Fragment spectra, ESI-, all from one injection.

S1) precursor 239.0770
131.073	2
203.170	3
221.067	100 = C8H13O7- (H2O lost)
-> The ion is C8H15O8-. Elutes at 739 s. Energy setting: 35.

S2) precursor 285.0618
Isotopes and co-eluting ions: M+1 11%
108.013	3
108.944	5
151.041	3
151.992	23 = C4H4ClFNO2-
152.967	100 = C3ClF2N2O-
163.083	3
164.937	6
178.987	1
207.034	1
225.100	3
-> Ion C10H13ClF3N2O2-; neutral C10H14ClF3N2O2, RDBE 3; structure open. Elutes at 2100 s. Energy setting: 35.

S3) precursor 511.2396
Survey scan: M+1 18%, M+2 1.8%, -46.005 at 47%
335.320	1
465.233	100 = C21H37O11- (CH2O2 lost)
492.435	2
493.299	1
-> The ion is C22H39O13-. Elutes at 2585 s. Energy setting: 35.

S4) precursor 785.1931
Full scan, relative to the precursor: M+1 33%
623.164	100 = C28H31O16-
740.301	8
-> The ion is C37H37O19-. Elutes at 2688 s. Energy setting: 35.

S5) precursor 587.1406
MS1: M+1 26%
268.120	9
269.103	100 = C13H17O6-
283.111	8
335.151	4
455.240	3
473.261	5
487.264	12
527.168	15
545.142	69
569.175	5
-> The ion is C28H27O14-. This ion alone may not settle the call. Elutes at 2991 s. Energy setting: 35.

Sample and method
Listed for the study as a whole: Petroselinum crispum, blank sample
Acquired on: LTQ-FT (Thermo Fisher Scientific)
Sample metadata: tissue: shoot; cultivar: Paramount; treatment: greenhouse grown
Study: LC-MS analysis of parsley
